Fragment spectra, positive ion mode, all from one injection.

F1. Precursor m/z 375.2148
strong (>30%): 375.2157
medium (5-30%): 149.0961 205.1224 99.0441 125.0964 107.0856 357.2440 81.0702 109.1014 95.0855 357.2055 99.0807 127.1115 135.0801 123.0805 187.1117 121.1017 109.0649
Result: Composition C20H32NaO5+; not identified further. This ion alone may not settle the call. (p = 0.97). Retention 4.2 min.
Annotated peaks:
  375.2157 = C20H32NaO5+ (precursor)
  205.1224 = C13H17O2+
  187.1117 = C13H15O+
  149.0961 = C10H13O+
  135.0801 = C9H11O+
  127.1115 = C8H15O+
  125.0964 = C8H13O+
  123.0805 = C8H11O+
  121.1017 = C9H13+
  109.1014 = C8H13+
  109.0649 = C7H9O+
  107.0856 = C8H11+
  99.0807 = C6H11O+
  99.0441 = C5H7O2+
  95.0855 = C7H11+
  81.0702 = C6H9+

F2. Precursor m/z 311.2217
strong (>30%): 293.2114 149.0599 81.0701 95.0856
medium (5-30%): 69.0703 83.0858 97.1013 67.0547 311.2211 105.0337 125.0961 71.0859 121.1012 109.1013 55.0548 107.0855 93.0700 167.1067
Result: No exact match. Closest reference: FA 18:1;O2 ([M+H-H2O]+ 297.2424), shifted by +13.9793 (+O -H2). Ion formula C18H31O4+. The formula is firmer than the structure. Retention 5.0 min.
Annotated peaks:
  311.2211 = C18H31O4+ (precursor)
  293.2114 = C18H29O3+ (H2O lost)
  167.1067 = C10H15O2+
  149.0599 = C9H9O2+
  125.0961 = C8H13O+
  121.1012 = C9H13+
  109.1013 = C8H13+
  107.0855 = C8H11+
  105.0337 = C7H5O+
  97.1013 = C7H13+
  95.0856 = C7H11+
  93.0700 = C7H9+
  83.0858 = C6H11+
  81.0701 = C6H9+
  71.0859 = C5H11+
  69.0703 = C5H9+
  67.0547 = C5H7+
  55.0548 = C4H7+

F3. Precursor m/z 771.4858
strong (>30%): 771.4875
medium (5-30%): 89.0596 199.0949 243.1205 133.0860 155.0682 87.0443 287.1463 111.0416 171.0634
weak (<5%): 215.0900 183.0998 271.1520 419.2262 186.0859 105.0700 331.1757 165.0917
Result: Likely formula C39H72O13 ([M+Na]+, ion C39H72NaO13+). (p = 0.92). Retention 5.6 min.
Structure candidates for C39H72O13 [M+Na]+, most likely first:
  CCCCCCC(C)(C)c1ccc(OCCOCCOCCOCCOCCOCCOCCOCCOCCOCCOCCOCCO)cc1: 13%
  CCCCCCCCCc1ccc(OCCOCCOCCOCCOCCOCCOCCOCCOCCOCCOCCOCCO)cc1: 11%
  other: 76%
Annotated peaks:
  771.4875 = C39H72NaO13+ (precursor)
  419.2262 = C18H36NaO9+
  331.1757 = C16H27O7+
  287.1463 = C12H24NaO6+
  271.1520 = C12H24NaO5+
  243.1205 = C10H20NaO5+
  215.0900 = C8H16NaO5+
  199.0949 = C8H16NaO4+
  183.0998 = C8H16NaO3+
  171.0634 = C6H12NaO4+
  165.0917 = C10H13O2+
  155.0682 = C6H12NaO3+
  133.0860 = C6H13O3+
  111.0416 = C4H8NaO2+
  105.0700 = C8H9+
  89.0596 = C4H9O2+
  87.0443 = C4H7O2+

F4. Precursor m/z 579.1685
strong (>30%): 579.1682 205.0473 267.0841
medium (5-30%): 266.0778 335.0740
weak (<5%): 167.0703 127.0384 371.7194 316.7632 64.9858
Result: Likely formula C25H32O14 ([M+Na]+, ion C25H32NaO14+). (p = 0.92). Retention 2.3 min.
Structure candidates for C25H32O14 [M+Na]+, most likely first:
  COc1cc(C(=O)OCC2OC(Oc3c(OC)cc(C(O)C(O)CO)cc3OC)C(O)C(O)C2O)ccc1O (in silico): 13%
  other: 87%
Annotated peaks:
  579.1682 = C25H32NaO14+ (precursor)
  335.0740 = C14H16NaO8+
  267.0841 = C11H16NaO6+
  266.0778 = C13H14O6+•
  205.0473 = C9H10NaO4+
  167.0703 = C9H11O3+
  127.0384 = C6H7O3+

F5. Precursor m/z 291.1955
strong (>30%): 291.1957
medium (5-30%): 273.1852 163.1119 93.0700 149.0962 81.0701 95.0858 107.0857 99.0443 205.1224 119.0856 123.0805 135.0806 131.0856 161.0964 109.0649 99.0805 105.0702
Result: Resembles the [M+H]+ spectrum of Isopetasol (CC(C)=C1CC2(C)C(=CC1=O)CCC(O)C2C, m/z 235.1693); the precursor differs by +C3H4O. That gives C18H26O3 ([M+H]+). The formula is firmer than the structure. Retention 3.7 min.
Annotated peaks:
  291.1957 = C18H27O3+ (precursor)
  273.1852 = C18H25O2+ (H2O lost)
  205.1224 = C13H17O2+ (C5H10O lost)
  163.1119 = C11H15O+
  161.0964 = C11H13O+
  149.0962 = C10H13O+
  135.0806 = C9H11O+
  131.0856 = C10H11+
  123.0805 = C8H11O+
  119.0856 = C9H11+
  109.0649 = C7H9O+
  107.0857 = C8H11+
  105.0702 = C8H9+
  99.0443 = C5H7O2+
  95.0858 = C7H11+
  93.0700 = C7H9+
  81.0701 = C6H9+

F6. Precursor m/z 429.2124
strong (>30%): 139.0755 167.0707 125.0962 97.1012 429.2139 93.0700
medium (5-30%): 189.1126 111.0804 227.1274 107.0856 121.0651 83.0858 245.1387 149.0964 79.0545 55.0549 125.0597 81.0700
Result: Composition C21H33O9+; not identified further. (p = 0.95). Retention 3.5 min.
Annotated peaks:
  429.2139 = C21H33O9+ (precursor)
  245.1387 = C12H21O5+
  227.1274 = C12H19O4+
  189.1126 = C9H17O4+
  167.0707 = C9H11O3+
  149.0964 = C10H13O+
  139.0755 = C8H11O2+
  125.0962 = C8H13O+
  125.0597 = C7H9O2+
  121.0651 = C8H9O+
  111.0804 = C7H11O+
  107.0856 = C8H11+
  97.1012 = C7H13+
  93.0700 = C7H9+
  83.0858 = C6H11+
  81.0700 = C6H9+
  79.0545 = C6H7+
  55.0549 = C4H7+

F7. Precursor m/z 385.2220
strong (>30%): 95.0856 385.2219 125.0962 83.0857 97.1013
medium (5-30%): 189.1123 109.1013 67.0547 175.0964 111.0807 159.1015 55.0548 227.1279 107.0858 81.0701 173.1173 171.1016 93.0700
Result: Precursor ion composition C20H33O7+; no structure assigned. Retention 4.0 min.
Annotated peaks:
  385.2219 = C20H33O7+ (precursor)
  227.1279 = C12H19O4+
  189.1123 = C9H17O4+
  175.0964 = C8H15O4+
  173.1173 = C9H17O3+
  171.1016 = C9H15O3+
  159.1015 = C8H15O3+
  125.0962 = C8H13O+
  111.0807 = C7H11O+
  109.1013 = C8H13+
  107.0858 = C8H11+
  97.1013 = C7H13+
  95.0856 = C7H11+
  93.0700 = C7H9+
  83.0857 = C6H11+
  81.0701 = C6H9+
  67.0547 = C5H7+
  55.0548 = C4H7+

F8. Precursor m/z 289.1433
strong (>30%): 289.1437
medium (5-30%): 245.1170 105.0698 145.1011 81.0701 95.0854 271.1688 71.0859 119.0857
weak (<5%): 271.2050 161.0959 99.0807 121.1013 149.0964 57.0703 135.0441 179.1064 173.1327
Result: Composition C17H21O4+; not identified further. (p = 0.96). Retention 4.5 min.
Annotated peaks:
  289.1437 = C17H21O4+ (precursor)
  245.1170 = C15H17O3+ (C2H4O lost)
  179.1064 = C11H15O2+
  173.1327 = C13H17+
  161.0959 = C11H13O+
  149.0964 = C10H13O+
  145.1011 = C11H13+
  135.0441 = C8H7O2+
  121.1013 = C9H13+
  119.0857 = C9H11+
  105.0698 = C8H9+
  99.0807 = C6H11O+
  95.0854 = C7H11+
  81.0701 = C6H9+
  71.0859 = C5H11+
  57.0703 = C4H9+

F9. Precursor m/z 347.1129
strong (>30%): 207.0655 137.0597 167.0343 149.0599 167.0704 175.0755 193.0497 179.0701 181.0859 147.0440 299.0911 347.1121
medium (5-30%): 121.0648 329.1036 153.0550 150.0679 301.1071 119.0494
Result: Composition C18H19O7+; not identified further. (p = 1.00). Retention 2.4 min.
Structure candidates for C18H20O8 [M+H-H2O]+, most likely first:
  guaiacylglycerol-beta-vanillic acid ether, COc1cc(C(O)C(CO)Oc2ccc(C(=O)O)cc2OC)ccc1O: 10%
  other: 90%
Annotated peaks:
  347.1121 = C18H19O7+ (precursor)
  301.1071 = C17H17O5+ (CH2O2 lost)
  299.0911 = C17H15O5+ (CH4O2 lost)
  207.0655 = C11H11O4+
  193.0497 = C10H9O4+
  181.0859 = C10H13O3+
  179.0701 = C10H11O3+
  175.0755 = C11H11O2+
  167.0704 = C9H11O3+
  167.0343 = C8H7O4+
  153.0550 = C8H9O3+
  150.0679 = C9H10O2+•
  149.0599 = C9H9O2+
  147.0440 = C9H7O2+
  137.0597 = C8H9O2+
  121.0648 = C8H9O+
  119.0494 = C8H7O+

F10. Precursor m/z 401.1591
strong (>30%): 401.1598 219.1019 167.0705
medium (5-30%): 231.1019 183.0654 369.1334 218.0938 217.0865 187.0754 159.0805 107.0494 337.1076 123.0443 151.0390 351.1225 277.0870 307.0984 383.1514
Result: Composition C22H25O7+; not identified further. (p = 1.00). Retention 2.8 min.
Structure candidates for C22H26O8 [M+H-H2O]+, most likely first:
  COc1cc2c(c(OC)c1O)C1c3c(cc(OC)c(O)c3OC)OCC(C2)C1CO: 7%
  syringaresinol, COc1cc(C2OCC3C(c4cc(OC)c(O)c(OC)c4)OCC23)cc(OC)c1O: 5%
  other: 88%
Annotated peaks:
  401.1598 = C22H25O7+ (precursor)
  369.1334 = C21H21O6+ (CH4O lost)
  351.1225 = C21H19O5+ (CH6O2 lost)
  337.1076 = C20H17O5+ (C2H8O2 lost)
  231.1019 = C14H15O3+
  219.1019 = C13H15O3+
  218.0938 = C13H14O3+•
  217.0865 = C13H13O3+
  187.0754 = C12H11O2+
  183.0654 = C9H11O4+
  167.0705 = C9H11O3+
  159.0805 = C11H11O+
  151.0390 = C8H7O3+
  123.0443 = C7H7O2+
  107.0494 = C7H7O+

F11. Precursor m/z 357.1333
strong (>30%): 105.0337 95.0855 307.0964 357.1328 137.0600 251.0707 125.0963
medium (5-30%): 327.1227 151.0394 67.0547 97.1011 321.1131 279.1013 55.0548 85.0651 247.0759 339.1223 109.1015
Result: Composition C20H21O6+; not identified further. (p = 1.00). Retention 3.8 min.
Annotated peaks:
  357.1328 = C20H21O6+ (precursor)
  339.1223 = C20H19O5+ (H2O lost)
  327.1227 = C19H19O5+ (CH2O lost)
  321.1131 = C20H17O4+ (2 H2O lost)
  307.0964 = C19H15O4+ (CH6O2 lost)
  279.1013 = C18H15O3+ (C2H6O3 lost)
  251.0707 = C16H11O3+
  247.0759 = C17H11O2+
  151.0394 = C8H7O3+
  137.0600 = C8H9O2+
  125.0963 = C8H13O+
  109.1015 = C8H13+
  105.0337 = C7H5O+
  97.1011 = C7H13+
  95.0855 = C7H11+
  85.0651 = C5H9O+
  67.0547 = C5H7+
  55.0548 = C4H7+

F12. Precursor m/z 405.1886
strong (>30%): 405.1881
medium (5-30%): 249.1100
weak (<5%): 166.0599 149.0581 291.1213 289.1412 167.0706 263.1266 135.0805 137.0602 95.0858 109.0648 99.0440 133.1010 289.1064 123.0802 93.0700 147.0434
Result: Likely formula C20H30O7 ([M+Na]+, ion C20H30NaO7+). (p = 0.90). Retention 3.6 min.
Structure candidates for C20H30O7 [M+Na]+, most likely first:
  Botcinin I, CCCCC(=O)C=CC(=O)OC1C(C)OC2(C)C(O)C(C)C(=O)OC2C1C: 24%
  other: 76%
Annotated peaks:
  405.1881 = C20H30NaO7+ (precursor)
  291.1213 = C14H20NaO5+
  289.1412 = C15H22NaO4+
  249.1100 = C12H18NaO4+
  167.0706 = C9H11O3+
  149.0581 = C7H10NaO2+
  147.0434 = C9H7O2+
  137.0602 = C8H9O2+
  135.0805 = C9H11O+
  133.1010 = C10H13+
  123.0802 = C8H11O+
  109.0648 = C7H9O+
  99.0440 = C5H7O2+
  95.0858 = C7H11+
  93.0700 = C7H9+

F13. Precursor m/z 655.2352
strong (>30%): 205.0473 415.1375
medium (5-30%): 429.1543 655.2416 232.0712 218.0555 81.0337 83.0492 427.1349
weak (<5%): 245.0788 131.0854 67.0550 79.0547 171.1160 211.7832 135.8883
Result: Likely formula C32H40O13 ([M+Na]+, ion C32H40NaO13+). (p = 0.95). Retention 3.2 min.
Structure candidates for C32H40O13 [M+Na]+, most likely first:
  COc1cc(C(O)C(CO)Oc2c(OC)cc(C(O)C(CO)Oc3c(OC)cc(C=CCO)cc3OC)cc2OC)ccc1O (in silico): 8%
  COc1cc(C(O)C(CO)Oc2c(OC)cc(C=CCO)cc2OC)ccc1OC(CO)C(O)c1cc(OC)c(O)c(OC)c1 (in silico): 3%
  other: 89%
Annotated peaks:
  655.2416 = C32H40NaO13+ (precursor)
  429.1543 = C23H25O8+
  415.1375 = C20H24NaO8+
  245.0788 = C12H14NaO4+
  232.0712 = C11H13NaO4+•
  218.0555 = C10H11NaO4+•
  205.0473 = C9H10NaO4+
  131.0854 = C10H11+
  83.0492 = C5H7O+
  81.0337 = C5H5O+
  79.0547 = C6H7+
  67.0550 = C5H7+

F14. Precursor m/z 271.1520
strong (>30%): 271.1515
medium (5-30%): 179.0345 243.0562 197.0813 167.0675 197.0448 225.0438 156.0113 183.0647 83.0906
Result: No confident match or formula. Retention 0.9 min.

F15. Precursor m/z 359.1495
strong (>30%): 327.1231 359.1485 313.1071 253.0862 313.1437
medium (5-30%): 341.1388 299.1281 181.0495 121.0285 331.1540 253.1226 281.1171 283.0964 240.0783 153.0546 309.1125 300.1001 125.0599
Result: Likely formula C20H22O6 ([M+H]+, ion C20H23O6+). Class: 2-arylbenzofuran flavonoids. (p = 0.97). Retention 3.4 min.
Structure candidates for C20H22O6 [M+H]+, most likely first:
  COc1cc(-c2cc3cc(CCCO)cc(OC)c3o2)cc(OC)c1O: 49%
  other: 51%
Annotated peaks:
  359.1485 = C20H23O6+ (precursor)
  341.1388 = C20H21O5+ (H2O lost)
  331.1540 = C19H23O5+ (CO lost)
  327.1231 = C19H19O5+ (CH4O lost)
  313.1437 = C19H21O4+ (CH2O2 lost)
  313.1071 = C18H17O5+ (C2H6O lost)
  309.1125 = C19H17O4+ (CH6O2 lost)
  300.1001 = C17H16O5+•
  299.1281 = C18H19O4+ (C2H4O2 lost)
  283.0964 = C17H15O4+ (C3H8O2 lost)
  281.1171 = C18H17O3+ (C2H6O3 lost)
  253.1226 = C17H17O2+
  253.0862 = C16H13O3+
  240.0783 = C15H12O3+•
  181.0495 = C9H9O4+
  153.0546 = C8H9O3+
  125.0599 = C7H9O2+
  121.0285 = C7H5O2+

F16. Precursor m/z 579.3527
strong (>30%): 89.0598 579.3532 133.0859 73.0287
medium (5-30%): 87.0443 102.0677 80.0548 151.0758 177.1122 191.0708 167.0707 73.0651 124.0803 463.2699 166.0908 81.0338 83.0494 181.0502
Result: Ion C32H51O9+; neutral C32H50O9, RDBE 8; structure open. Retention 3.6 min.
Annotated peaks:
  579.3532 = C32H51O9+ (precursor)
  463.2699 = C26H39O7+
  191.0708 = C11H11O3+
  181.0502 = C9H9O4+
  167.0707 = C9H11O3+
  151.0758 = C9H11O2+
  87.0443 = C4H7O2+
  83.0494 = C5H7O+
  81.0338 = C5H5O+
  73.0651 = C4H9O+
  73.0287 = C3H5O2+

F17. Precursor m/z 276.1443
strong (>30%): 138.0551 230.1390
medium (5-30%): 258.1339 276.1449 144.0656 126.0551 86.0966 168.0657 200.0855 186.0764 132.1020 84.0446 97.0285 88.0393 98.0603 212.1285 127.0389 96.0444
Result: Composition C12H22NO6+; not identified further. Class: Carboxylic acids and derivatives. (p = 1.00). Retention 0.4 min.
Structure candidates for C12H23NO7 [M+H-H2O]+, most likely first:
  CC(C)CC(NC(C=O)C(O)C(O)C(O)CO)C(=O)O: 24%
  CC(C)CC(NCC(=O)C(O)C(O)C(O)CO)C(=O)O: 6%
  other: 70%
Annotated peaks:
  276.1449 = C12H22NO6+ (precursor)
  258.1339 = C12H20NO5+ (H2O lost)
  230.1390 = C11H20NO4+ (CH2O2 lost)
  212.1285 = C11H18NO3+ (CH2O2 + H2O lost)
  186.0764 = C8H12NO4+ (C4H10O2 lost)
  144.0656 = C6H10NO3+
  138.0551 = C7H8NO2+
  132.1020 = C6H14NO2+
  127.0389 = C6H7O3+
  126.0551 = C6H8NO2+
  98.0603 = C5H8NO+
  97.0285 = C5H5O2+
  96.0444 = C5H6NO+
  88.0393 = C3H6NO2+
  86.0966 = C5H12N+
  84.0446 = C4H6NO+

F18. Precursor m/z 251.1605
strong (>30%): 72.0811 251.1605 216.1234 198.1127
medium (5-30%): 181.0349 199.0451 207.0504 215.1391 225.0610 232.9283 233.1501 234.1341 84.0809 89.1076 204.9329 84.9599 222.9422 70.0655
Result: Likely formula C10H22N2O5 ([M+H]+, ion C10H23N2O5+). Class: Organooxygen compounds. (p = 0.98). Retention 0.2 min.
Annotated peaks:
  251.1605 = C10H23N2O5+ (precursor)
  234.1341 = C10H20NO5+ (NH3 lost)
  233.1501 = C10H21N2O4+ (H2O lost)
  216.1234 = C10H18NO4+ (H2O + NH3 lost)
  215.1391 = C10H19N2O3+ (2 H2O lost)
  198.1127 = C10H16NO3+ (2 H2O + NH3 lost)
  89.1076 = C4H13N2+
  84.0809 = C5H10N+
  72.0811 = C4H10N+
  70.0655 = C4H8N+

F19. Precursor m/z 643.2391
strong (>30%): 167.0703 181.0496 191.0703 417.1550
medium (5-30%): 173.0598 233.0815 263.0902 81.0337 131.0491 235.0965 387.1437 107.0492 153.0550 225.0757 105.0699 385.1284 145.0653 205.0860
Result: Likely formula C33H38O13 ([M+H]+, ion C33H39O13+). Class: Furanoid lignans. (p = 0.88). Retention 3.7 min.
Annotated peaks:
  417.1550 = C22H25O8+
  387.1437 = C21H23O7+
  385.1284 = C21H21O7+
  235.0965 = C13H15O4+
  233.0815 = C13H13O4+
  225.0757 = C11H13O5+
  205.0860 = C12H13O3+
  191.0703 = C11H11O3+
  181.0496 = C9H9O4+
  173.0598 = C11H9O2+
  167.0703 = C9H11O3+
  153.0550 = C8H9O3+
  145.0653 = C10H9O+
  131.0491 = C9H7O+
  107.0492 = C7H7O+
  105.0699 = C8H9+
  81.0337 = C5H5O+

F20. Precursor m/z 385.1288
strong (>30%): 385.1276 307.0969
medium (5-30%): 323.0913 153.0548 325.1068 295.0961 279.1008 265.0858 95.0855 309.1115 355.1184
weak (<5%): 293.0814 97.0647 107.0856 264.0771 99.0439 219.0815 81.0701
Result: Composition C21H21O7+; not identified further. (p = 1.00). Retention 3.7 min.
Annotated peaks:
  385.1276 = C21H21O7+ (precursor)
  355.1184 = C20H19O6+ (CH2O lost)
  325.1068 = C19H17O5+ (C2H4O2 lost)
  323.0913 = C19H15O5+ (C2H6O2 lost)
  309.1115 = C19H17O4+ (C2H4O3 lost)
  307.0969 = C19H15O4+ (C2H6O3 lost)
  295.0961 = C18H15O4+ (C3H6O3 lost)
  293.0814 = C18H13O4+ (C3H8O3 lost)
  279.1008 = C18H15O3+
  265.0858 = C17H13O3+
  219.0815 = C16H11O+
  153.0548 = C8H9O3+
  107.0856 = C8H11+
  99.0439 = C5H7O2+
  97.0647 = C6H9O+
  95.0855 = C7H11+
  81.0701 = C6H9+

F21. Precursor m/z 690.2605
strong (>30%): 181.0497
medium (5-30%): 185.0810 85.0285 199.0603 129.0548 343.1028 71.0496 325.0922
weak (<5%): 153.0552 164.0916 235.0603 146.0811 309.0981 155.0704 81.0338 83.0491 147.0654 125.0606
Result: Likely formula C30H40O17 ([M+NH4]+, ion C30H44NO17+). Class: Tannins. (p = 0.98). Retention 2.9 min.
Structure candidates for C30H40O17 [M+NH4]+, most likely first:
  COc1cc(OC)c(OC2OC(COC(=O)c3cc(OC)c(OC4OC(C)C(O)C(O)C4O)c(OC)c3)C(O)C(O)C2O)c(OC)c1 (in silico): 7%
  COc1cc(OC2OC(COC(=O)c3cc(OC)c(OC4OC(C)C(O)C(O)C4O)c(OC)c3)C(O)C(O)C2O)cc(OC)c1OC (in silico): 6%
  other: 87%
Annotated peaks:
  343.1028 = C15H19O9+
  325.0922 = C15H17O8+
  199.0603 = C9H11O5+
  185.0810 = C9H13O4+
  181.0497 = C9H9O4+
  164.0916 = C6H14NO4+
  153.0552 = C8H9O3+
  129.0548 = C6H9O3+
  85.0285 = C4H5O2+
  71.0496 = C4H7O+

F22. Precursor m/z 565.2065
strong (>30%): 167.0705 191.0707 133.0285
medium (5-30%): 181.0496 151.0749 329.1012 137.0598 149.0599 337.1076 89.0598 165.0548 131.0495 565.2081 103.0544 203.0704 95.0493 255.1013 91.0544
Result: Composition C31H33O10+; not identified further. (p = 0.93). Retention 3.7 min.
Annotated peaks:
  565.2081 = C31H33O10+ (precursor)
  337.1076 = C20H17O5+
  329.1012 = C18H17O6+
  255.1013 = C16H15O3+
  203.0704 = C12H11O3+
  191.0707 = C11H11O3+
  181.0496 = C9H9O4+
  167.0705 = C9H11O3+
  165.0548 = C9H9O3+
  151.0749 = C9H11O2+
  149.0599 = C9H9O2+
  137.0598 = C8H9O2+
  133.0285 = C8H5O2+
  131.0495 = C9H7O+
  103.0544 = C8H7+
  95.0493 = C6H7O+
  91.0544 = C7H7+
  89.0598 = C4H9O2+

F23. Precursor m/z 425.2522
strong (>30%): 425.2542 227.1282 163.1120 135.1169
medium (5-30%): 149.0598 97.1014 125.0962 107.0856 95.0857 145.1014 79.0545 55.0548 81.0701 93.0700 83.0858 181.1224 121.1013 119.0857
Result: Likely formula C23H36O7 ([M+H]+, ion C23H37O7+). (p = 0.75). Retention 4.2 min.
Annotated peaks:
  425.2542 = C23H37O7+ (precursor)
  227.1282 = C12H19O4+
  181.1224 = C11H17O2+
  163.1120 = C11H15O+
  149.0598 = C9H9O2+
  145.1014 = C11H13+
  135.1169 = C10H15+
  125.0962 = C8H13O+
  121.1013 = C9H13+
  119.0857 = C9H11+
  107.0856 = C8H11+
  97.1014 = C7H13+
  95.0857 = C7H11+
  93.0700 = C7H9+
  83.0858 = C6H11+
  81.0701 = C6H9+
  79.0545 = C6H7+
  55.0548 = C4H7+

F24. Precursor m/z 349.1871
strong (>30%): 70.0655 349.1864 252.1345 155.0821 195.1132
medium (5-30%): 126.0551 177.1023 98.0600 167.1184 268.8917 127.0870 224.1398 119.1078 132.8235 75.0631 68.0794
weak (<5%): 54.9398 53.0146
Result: Likely formula C17H24N4O4 ([M+H]+, ion C17H25N4O4+). (p = 0.95). Retention 0.5 min.
Structure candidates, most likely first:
  O=C1NCC(=O)N2CCCC2C(=O)N2CCCC2C(=O)N2CCCC12 as [M+H]+ (in silico): 14%
  O=C(O)C1CCCN1C(=O)CNC(=O)C1CCCN1C(=O)C1CCCN1 as [M+H-H2O]+ (in silico): 4%
  other: 82%
Annotated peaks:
  349.1864 = C17H25N4O4+ (precursor)
  252.1345 = C12H18N3O3+ (C5H7NO lost)
  224.1398 = C11H18N3O2+
  195.1132 = C10H15N2O2+
  177.1023 = C10H13N2O+
  167.1184 = C9H15N2O+
  155.0821 = C7H11N2O2+
  127.0870 = C6H11N2O+
  126.0551 = C6H8NO2+
  98.0600 = C5H8NO+
  70.0655 = C4H8N+

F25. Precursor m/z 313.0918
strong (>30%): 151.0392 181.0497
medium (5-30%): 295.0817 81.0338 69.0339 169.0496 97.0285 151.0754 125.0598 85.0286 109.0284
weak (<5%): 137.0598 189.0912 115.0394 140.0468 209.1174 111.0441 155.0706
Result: Composition C14H17O8+; not identified further. (p = 0.98). Retention 2.8 min.
Annotated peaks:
  295.0817 = C14H15O7+ (H2O lost)
  181.0497 = C9H9O4+
  169.0496 = C8H9O4+
  151.0754 = C9H11O2+
  151.0392 = C8H7O3+
  125.0598 = C7H9O2+
  109.0284 = C6H5O2+
  97.0285 = C5H5O2+
  85.0286 = C4H5O2+
  81.0338 = C5H5O+
  69.0339 = C4H5O+

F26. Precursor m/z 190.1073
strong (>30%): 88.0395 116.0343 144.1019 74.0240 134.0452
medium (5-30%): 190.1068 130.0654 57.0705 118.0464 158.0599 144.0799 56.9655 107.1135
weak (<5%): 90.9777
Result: Composition C8H16NO4+; not identified further. Class: Carboxylic acids and derivatives. (p = 1.00). Retention 0.7 min.
Annotated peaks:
  190.1068 = C8H16NO4+ (precursor)
  144.1019 = C7H14NO2+ (CH2O2 lost)
  134.0452 = C4H8NO4+ (C4H8 lost)
  116.0343 = C4H6NO3+ (C4H10O lost)
  88.0395 = C3H6NO2+
  74.0240 = C2H4NO2+
  57.0705 = C4H9+

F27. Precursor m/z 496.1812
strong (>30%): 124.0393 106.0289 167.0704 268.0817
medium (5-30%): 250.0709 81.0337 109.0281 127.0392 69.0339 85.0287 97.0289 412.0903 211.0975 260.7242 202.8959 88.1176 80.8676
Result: Composition C23H30NO11+; not identified further. (p = 0.99). Retention 2.3 min.
Annotated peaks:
  268.0817 = C12H14NO6+
  250.0709 = C12H12NO5+
  211.0975 = C11H15O4+
  167.0704 = C9H11O3+
  127.0392 = C6H7O3+
  124.0393 = C6H6NO2+
  109.0281 = C6H5O2+
  106.0289 = C6H4NO+
  97.0289 = C5H5O2+
  85.0287 = C4H5O2+
  81.0337 = C5H5O+
  69.0339 = C4H5O+

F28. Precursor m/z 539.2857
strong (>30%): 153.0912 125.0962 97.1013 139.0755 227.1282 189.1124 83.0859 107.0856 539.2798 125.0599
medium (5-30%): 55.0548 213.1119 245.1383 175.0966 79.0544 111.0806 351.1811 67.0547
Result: Composition C28H43O10+; not identified further. (p = 0.93). Retention 4.4 min.
Annotated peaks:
  539.2798 = C28H43O10+ (precursor)
  351.1811 = C19H27O6+
  245.1383 = C12H21O5+
  227.1282 = C12H19O4+
  213.1119 = C11H17O4+
  189.1124 = C9H17O4+
  175.0966 = C8H15O4+
  153.0912 = C9H13O2+
  139.0755 = C8H11O2+
  125.0962 = C8H13O+
  125.0599 = C7H9O2+
  111.0806 = C7H11O+
  107.0856 = C8H11+
  97.1013 = C7H13+
  83.0859 = C6H11+
  79.0544 = C6H7+
  67.0547 = C5H7+
  55.0548 = C4H7+

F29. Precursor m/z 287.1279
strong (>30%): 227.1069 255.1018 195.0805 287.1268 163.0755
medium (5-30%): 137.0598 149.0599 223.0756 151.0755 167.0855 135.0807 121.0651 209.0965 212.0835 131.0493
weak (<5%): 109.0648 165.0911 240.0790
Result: Composition C17H19O4+; not identified further. Class: Stilbenes. (p = 1.00). Retention 2.6 min.
Annotated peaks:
  287.1268 = C17H19O4+ (precursor)
  255.1018 = C16H15O3+ (CH4O lost)
  227.1069 = C15H15O2+ (C2H4O2 lost)
  223.0756 = C15H11O2+ (C2H8O2 lost)
  209.0965 = C15H13O+ (C2H6O3 lost)
  195.0805 = C14H11O+ (C3H8O3 lost)
  167.0855 = C13H11+
  165.0911 = C10H13O2+
  163.0755 = C10H11O2+
  151.0755 = C9H11O2+
  149.0599 = C9H9O2+
  137.0598 = C8H9O2+
  135.0807 = C9H11O+
  131.0493 = C9H7O+
  121.0651 = C8H9O+
  109.0648 = C7H9O+

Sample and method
Sample origin: Homo sapiens
Acquired on: Q Exactive
Study design: Swab samples from skin, nasal cavity, saliva and stool of a single patient with a Staphylococcus aureus device infection were profiled by untargeted metabolomics during bacteriophage therapy added to antibiotics. The design follows the patient over time to see whether metabolite profiles change during therapy.
Run details: clinical group: Staphylococcus aureus device infection; extract: methanol-water (4:1); material: saliva swab; treatment: bacteriophage therapy with antibiotics; method: C18 reverse phase, positive ESI, Q Exactive; time: day 6
Study: Bacteriophage
MassIVE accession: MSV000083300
